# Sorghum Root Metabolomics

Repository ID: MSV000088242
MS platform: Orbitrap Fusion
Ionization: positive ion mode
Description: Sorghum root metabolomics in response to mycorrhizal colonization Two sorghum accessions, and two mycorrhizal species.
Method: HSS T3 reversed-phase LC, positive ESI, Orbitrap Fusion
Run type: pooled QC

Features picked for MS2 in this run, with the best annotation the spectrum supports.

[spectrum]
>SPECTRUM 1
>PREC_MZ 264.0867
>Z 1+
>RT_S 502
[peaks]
88.039 / 7 (C3H6NO2+)
91.054 / 12 (C7H7+)
93.069 / 59 (C7H9+)
95.049 / 7 (C6H7O+)
99.008 / 5 (C4H3O3+)
105.045 / 5
107.049 / 33 (C7H7O+)
116.106 / 5
121.064 / 100 (C8H9O+)
148.075 / 6 (C9H10NO+)
149.059 / 29 (C9H9O2+)
218.081 / 6 (C12H12NO3+ loss of CH2O2)
Call: Ion formula C13H14NO5+; adduct and structure open. (p = 0.96)

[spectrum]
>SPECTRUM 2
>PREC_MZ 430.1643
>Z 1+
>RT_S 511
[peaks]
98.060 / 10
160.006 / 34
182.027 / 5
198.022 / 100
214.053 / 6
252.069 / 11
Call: Unassigned.

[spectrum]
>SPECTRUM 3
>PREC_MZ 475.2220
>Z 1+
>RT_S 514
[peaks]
86.096 / 6 (C5H12N+)
141.102 / 4 (C7H13N2O+)
201.123 / 32 (C9H17N2O3+)
247.111 / 100
Call: Ion formula C20H35N4O7S+; adduct and structure open. Class: Polypeptides. (p = 0.99)

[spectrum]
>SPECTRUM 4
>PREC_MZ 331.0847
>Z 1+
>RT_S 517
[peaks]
89.005 / 10 (C3H5OS+)
103.021 / 21 (C4H7OS+)
105.000 / 9 (C3H5O2S+)
123.043 / 16 (C7H7O2+)
149.026 / 12 (C5H9O3S+)
153.054 / 12 (C8H9O3+)
155.070 / 13 (C8H11O3+)
177.054 / 19 (C10H9O3+)
181.049 / 91 (C9H9O4+)
184.018 / 23 (C8H8O3S+•)
185.026 / 70 (C8H9O3S+)
199.042 / 100 (C9H11O3S+)
209.080 / 36 (C11H13O4+)
241.052 / 81 (C11H13O4S+ loss of C3H6O3)
Call: Ion C14H19O7S+, likely [M+H]+ of C14H18O7S; structure open. Class: Organooxygen compounds. (p = 0.97).
Ranked candidates for C14H18O7S [M+H]+: COc1cc(C(=O)CCSCC(O)C(=O)O)cc(OC)c1O (in silico), p=15%; not listed, p=85%

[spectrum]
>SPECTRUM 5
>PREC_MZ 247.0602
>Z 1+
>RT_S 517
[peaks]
92.025 / 8
97.028 / 33 (C5H5O2+)
103.054 / 13 (C8H7+)
107.049 / 9 (C7H7O+)
135.044 / 49 (C8H7O2+)
146.036 / 8
151.039 / 9 (C8H7O3+ loss of C5H4O2)
161.060 / 19 (C10H9O2+ loss of C3H2O3)
163.039 / 100 (C9H7O3+ loss of C4H4O2)
176.047 / 14 (C10H8O3+•)
189.054 / 13 (C11H9O3+ loss of C2H2O2)
191.070 / 20 (C11H11O3+ loss of C2O2)
219.065 / 24 (C12H11O4+ loss of CO)
247.061 / 19 (C13H11O5+ precursor)
Call: Ion formula C13H11O5+; adduct and structure open. (p = 1.00)

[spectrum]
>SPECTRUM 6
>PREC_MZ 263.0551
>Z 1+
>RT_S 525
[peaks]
95.049 / 8 (C6H7O+)
105.033 / 100 (C7H5O+)
161.059 / 15 (C10H9O2+)
172.090 / 4
189.055 / 8 (C11H9O3+ loss of C2H2O3)
245.045 / 10
Call: Ion C13H11O6+, likely [M+H]+ of C13H10O6; structure open. (p = 0.97)

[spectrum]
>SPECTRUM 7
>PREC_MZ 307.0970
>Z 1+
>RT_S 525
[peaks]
121.028 / 3 (C7H5O2+)
127.039 / 2 (C6H7O3+)
251.070 / 4 (C16H11O3+ loss of C3H4O)
263.070 / 16 (C17H11O3+ loss of C2H4O)
264.078 / 4
265.086 / 9 (C17H13O3+ loss of C2H2O)
267.065 / 3 (C16H11O4+ loss of C3H4)
278.058 / 5
279.065 / 22 (C17H11O4+ loss of C2H4)
279.102 / 24 (C18H15O3+ loss of CO)
289.086 / 18 (C19H13O3+ loss of H2O)
291.064 / 2 (C18H11O4+ loss of CH4)
292.073 / 50 (C18H12O4+•)
307.097 / 100 (C19H15O4+ precursor)
Call: Ion formula C19H15O4+; adduct and structure open. (p = 1.00)

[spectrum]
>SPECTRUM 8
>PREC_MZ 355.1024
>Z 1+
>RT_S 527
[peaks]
85.028 / 6 (C4H5O2+)
105.033 / 100 (C7H5O+)
123.044 / 10 (C7H7O2+)
137.059 / 15 (C8H9O2+)
147.064 / 5
149.058 / 9 (C9H9O2+)
175.075 / 16 (C11H11O2+)
179.034 / 7 (C9H7O4+)
179.070 / 25 (C10H11O3+)
193.086 / 10 (C11H13O3+)
201.054 / 14 (C12H9O3+)
234.075 / 11
260.798 / 6
348.246 / 6
Call: Ion formula C16H19O9+; adduct and structure open. (p = 0.99).
Ranked candidates for C16H20O10 [M+H-H2O]+: O=C(OCC(O)COC1OC(C(=O)O)C(O)C(O)C1O)c1ccccc1, p=30%; not listed, p=70%

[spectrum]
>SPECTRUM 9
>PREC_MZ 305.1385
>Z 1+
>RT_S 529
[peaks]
151.039 / 4 (C8H7O3+)
153.055 / 100 (C8H9O3+)
165.054 / 7 (C9H9O3+)
175.075 / 6 (C11H11O2+)
217.086 / 11 (C13H13O3+ loss of C4H8O2)
217.123 / 18
218.094 / 5
227.106 / 4 (C15H15O2+ loss of C2H6O3)
231.029 / 15
245.117 / 10 (C15H17O3+ loss of C2H4O2)
259.134 / 45
305.139 / 4 (C17H21O5+ precursor)
Call: Ion formula C17H21O5+; adduct and structure open. (p = 1.00)

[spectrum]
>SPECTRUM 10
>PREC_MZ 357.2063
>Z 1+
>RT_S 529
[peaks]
91.054 / 29 (C7H7+)
93.070 / 10 (C7H9+)
105.069 / 26 (C8H9+)
119.049 / 20 (C8H7O+)
119.085 / 45 (C9H11+)
123.044 / 11 (C7H7O2+)
131.085 / 11 (C10H11+)
133.101 / 41 (C10H13+)
137.059 / 18 (C8H9O2+)
139.038 / 12 (C7H7O3+)
141.054 / 13 (C7H9O3+)
153.055 / 13 (C8H9O3+)
169.049 / 100 (C8H9O4+)
193.085 / 9 (C11H13O3+)
Call: Ion formula C22H29O4+; adduct and structure open. Class: Prenol lipids. (p = 1.00).
Ranked candidates for C22H28O4 [M+H]+: C=C1CCCC23OC4=C(CC2(C)C(C)CCC13C)C(=O)C(OC)=CC4=O, p=6%; Neodactyloquinone, C=C1CCCC2C1(C)CCC1(C)CC3=C(OC21C)C(=O)C=C(OC)C3=O, p=4%; C=C1CCCC2=C1C(C)CC(C)C2(C)CC1=C(O)C(=O)C=C(OC)C1=O, p=4%; COC1=CC(=O)C2=C(CC3(C)C(C)CCC45CC4(C)CCCC35O2)C1=O, p=3%; not listed, p=83%

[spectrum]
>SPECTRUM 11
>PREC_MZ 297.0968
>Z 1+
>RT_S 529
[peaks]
81.069 / 43 (C6H9+)
81.102 / 5
91.054 / 19 (C7H7+)
93.069 / 29 (C7H9+)
95.049 / 9 (C6H7O+)
109.064 / 100 (C7H9O+)
119.049 / 49 (C8H7O+)
137.059 / 94 (C8H9O2+)
147.044 / 18 (C9H7O2+)
194.876 / 5
Call: Ion formula probably C14H17O7+. (p = 0.70)

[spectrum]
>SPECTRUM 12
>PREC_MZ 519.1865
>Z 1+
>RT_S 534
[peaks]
105.070 / 12 (C8H9+)
131.049 / 15 (C9H7O+)
133.065 / 27 (C9H9O+)
137.060 / 5 (C8H9O2+)
151.039 / 45 (C8H7O3+)
153.055 / 5 (C8H9O3+)
161.060 / 100 (C10H9O2+)
163.038 / 5 (C9H7O3+)
165.054 / 16 (C9H9O3+)
187.076 / 13 (C12H11O2+)
195.065 / 16 (C10H11O4+)
215.071 / 9
Call: Ion formula C26H31O11+; adduct and structure open. (p = 0.98)
